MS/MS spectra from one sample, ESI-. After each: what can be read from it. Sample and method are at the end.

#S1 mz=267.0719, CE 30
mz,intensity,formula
59.014,7,C2H3O2-
71.014,10,C3H3O2-
75.009,8,C2H3O3-
85.029,8,C4H5O2-
87.009,7,C3H3O3-
89.024,10,C3H5O3-
92.928,4,
95.014,3,C5H3O2-
99.009,4,C4H3O3-
103.003,3,C3H3O4-
113.024,38,C5H5O3-
117.019,3,C4H5O4-
135.031,19,
150.042,4,
151.046,3,
175.025,4,C6H7O6-
180.912,2,
187.987,2,
207.051,3,C7H11O7-
209.066,3,C7H13O7-
249.060,6,
267.071,100,C9H15O9- precursor
ID: Ion C9H15O9-, likely [M-H]- of C9H16O9; structure open. Eluted at 43 s.
Structure candidates for C9H16O9 [M-H]-, most likely first: O=C(O)C1OC(OCC(O)CO)C(O)C(O)C1O (in silico): 6%; O=C(O)C1OC(C(O)C(O)CO)C(O)C(O)C1O: 5%; O=C(O)C1OC(OC(CO)CO)C(O)C(O)C1O (in silico): 4%; not listed: 85%

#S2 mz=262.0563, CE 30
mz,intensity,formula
61.988,3,
85.029,36,C4H5O2-
87.045,5,C4H7O2-
92.928,3,
96.045,100,C5H6NO-
97.029,4,
99.009,3,
112.040,5,C5H6NO2-
114.056,3,
115.040,8,C5H7O3-
126.056,4,C6H8NO2-
128.035,8,C5H6NO3-
129.019,26,C5H5O4-
138.055,3,
140.035,8,C6H6NO3-
141.019,7,C6H5O4-
142.014,33,C5H4NO4-
158.045,25,C6H8NO4-
159.030,6,C6H7O5-
172.025,9,C6H6NO5-
202.035,8,C7H8NO6-
262.057,7,C9H12NO8- precursor
ID: Composition C9H12NO8-; not identified further. Eluted at 43 s.

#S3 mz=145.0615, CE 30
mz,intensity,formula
41.998,4,
72.045,5,C3H6NO-
74.025,20,C2H4NO2- glycinate
84.045,14,C4H6NO-
98.025,4,C4H4NO2-
101.072,7,C4H9N2O-
102.056,47,C4H8NO2-
104.035,3,
109.041,27,C5H5N2O-
116.035,22,C4H6NO3-
127.051,74,C5H7N2O2-
128.035,59,C5H6NO3-
145.062,100,C5H9N2O3- precursor
ID: Level 2: Glutamine | C5H10N2O3 | [M-H]- | NC(=O)CCC(N)C(=O)O Isomers are not excluded. Class: Organic acids and derivatives > Carboxylic acids and derivatives. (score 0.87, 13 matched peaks). Eluted at 44 s.

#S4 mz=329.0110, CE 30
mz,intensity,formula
61.988,5,
86.025,5,C3H4NO2-
112.937,33,HO3S2-
120.013,13,C3H6NO2S-
124.007,21,C2H6NO3S-
125.072,5,C6H9N2O-
128.035,79,C5H6NO3-
136.007,4,C3H6NO3S-
153.067,3,
169.061,18,C7H9N2O3-
171.077,41,C7H11N2O3-
181.965,9,
185.039,11,C7H9N2O2S-
197.057,3,
199.969,33,C3H6NO5S2-
203.049,6,C7H11N2O3S-
215.067,8,C8H11N2O5-
229.028,31,C8H9N2O4S-
231.044,15,C8H11N2O4S-
247.039,5,C8H11N2O5S-
249.055,100,C8H13N2O5S-
329.011,51,C8H13N2O8S2- precursor
ID: Ion C8H13N2O8S2-, likely [M-H]- of C8H14N2O8S2; structure open. Likely class: Carboxylic acids and derivatives. Eluted at 44 s.
Structure candidates for C8H14N2O8S2 [M-H]-, most likely first: NC(CCC(=O)NC(CSS(=O)(=O)O)C(=O)O)C(=O)O (in silico): 22%; NC(CSS(=O)(=O)O)C(=O)NC(CCC(=O)O)C(=O)O: 3%; not listed: 75%

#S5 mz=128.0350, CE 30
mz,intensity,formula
44.998,1,CHO2-
57.034,1,C3H5O-
84.045,1,C4H6NO-
85.029,2,C4H5O2-
128.035,100,C5H6NO3- precursor
ID: Composition C5H6NO3-; not identified further. May be an in-source fragment. Eluted at 45 s.

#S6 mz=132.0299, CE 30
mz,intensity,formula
71.014,15,C3H3O2-
72.993,3,
88.040,74,C3H6NO2-
89.024,2,
89.036,3,
114.019,6,C4H4NO3-
114.039,2,
115.003,70,C4H3O4-
132.030,100,C4H6NO4- precursor
ID: Best structure, with high confidence: Aspartic acid, NC(CC(=O)O)C(=O)O (C4H7NO4, [M-H]-). Likely class: Carboxylic acids and derivatives. Eluted at 46 s.
Structure candidates for C4H7NO4 [M-H]-, most likely first: Aspartic acid, NC(CC(=O)O)C(=O)O: 95%; not listed: 5%

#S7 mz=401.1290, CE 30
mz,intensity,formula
59.014,13,C2H3O2-
71.014,12,C3H3O2-
78.959,4,
87.009,7,C3H3O3-
89.024,41,C3H5O3-
92.928,3,
101.024,18,C4H5O3-
113.024,9,C5H5O3-
119.035,18,C4H7O4-
124.007,4,
136.007,10,
143.035,9,C6H7O4-
161.046,18,C6H9O5-
161.061,3,
171.006,25,
172.009,3,
173.011,19,
179.056,26,C6H11O6-
193.071,23,C7H13O6-
199.969,48,
355.067,4,
355.123,100,C13H23O11-
ID: Composition C14H25O13-; not identified further. Likely class: Organooxygen compounds. Eluted at 46 s.

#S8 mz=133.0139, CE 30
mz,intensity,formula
43.019,3,C2H3O-
71.014,23,C3H3O2-
72.993,6,C2HO3-
87.009,2,C3H3O3-
89.024,7,C3H5O3-
115.003,100,C4H3O4-
116.007,2,
133.014,89,C4H5O5- precursor
ID: Putatively Malic acid (C4H6O5, [M-H]-): O=C(O)CC(O)C(=O)O. (Organic acids and derivatives > Hydroxy acids and derivatives). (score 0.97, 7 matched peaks). Eluted at 46 s.

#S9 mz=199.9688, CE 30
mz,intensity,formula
74.007,42,C2H4NS-
80.965,87,HO3S-
112.937,13,HO3S2-
120.012,30,C3H6NO2S-
136.007,100,C3H6NO3S-
162.839,10,
164.836,9,
199.969,70,C3H6NO5S2- precursor
ID: C3H7NO5S2, seen as [M-H]-. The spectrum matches Cysteine-S-sulfate, NC(CSS(=O)(=O)O)C(=O)O (MSI level 2). Class: Carboxylic acids and derivatives. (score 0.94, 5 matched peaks) Co-elutes with S4, which gives this ion as a fragment: possibly formed in the source. Eluted at 47 s.

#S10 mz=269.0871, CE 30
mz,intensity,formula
89.024,100,C3H5O3-
92.928,2,
ID: Composition C9H17O9-; not identified further. Eluted at 47 s.

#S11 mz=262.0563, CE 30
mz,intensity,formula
85.029,34,C4H5O2-
87.045,3,
92.928,3,
94.925,2,
96.045,100,C5H6NO-
97.029,6,C5H5O2-
112.040,3,
114.056,5,C5H8NO2-
115.040,7,C5H7O3-
126.056,5,C6H8NO2-
128.035,10,C5H6NO3-
129.019,26,C5H5O4-
140.035,8,C6H6NO3-
141.019,5,C6H5O4-
142.014,30,C5H4NO4-
158.045,27,C6H8NO4-
159.030,7,C6H7O5-
172.007,3,
172.025,9,C6H6NO5-
202.035,6,C7H8NO6-
215.899,2,
262.057,5,C9H12NO8- precursor
ID: Composition C9H12NO8-; not identified further. Eluted at 47 s.

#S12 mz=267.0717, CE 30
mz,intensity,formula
59.014,9,C2H3O2-
71.014,11,C3H3O2-
75.009,8,C2H3O3-
85.030,10,C4H5O2-
87.009,15,C3H3O3-
89.024,12,C3H5O3-
92.928,4,
99.009,4,C4H3O3-
103.004,4,C3H3O4-
113.024,46,C5H5O3-
117.019,3,C4H5O4-
119.947,3,
124.007,4,
131.035,3,C5H7O4-
135.031,6,
148.909,4,
151.026,3,
157.014,3,C6H5O5-
175.024,3,C6H7O6-
209.066,4,C7H13O7-
249.060,6,C9H13O8-
267.071,100,C9H15O9- precursor
ID: Ion C9H15O9-, likely [M-H]- of C9H16O9; structure open. Eluted at 48 s.
Structure candidates for C9H16O9 [M-H]-, most likely first: O=C(O)C1OC(OCC(O)CO)C(O)C(O)C1O (in silico): 6%; O=C(O)C1OC(C(O)C(O)CO)C(O)C(O)C1O: 5%; O=C(O)C1OC(OC(CO)CO)C(O)C(O)C1O (in silico): 4%; not listed: 85%

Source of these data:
Source: Mus musculus
MS platform: Thermo Orbitrap Exploris 120
Run details: material: ileal contents; strain: C57BL/6J; time: 8 weeks; extract: 80% methanol-water; treatment: sodium fluoride (gavage); dose: 24 mg/kg
Title: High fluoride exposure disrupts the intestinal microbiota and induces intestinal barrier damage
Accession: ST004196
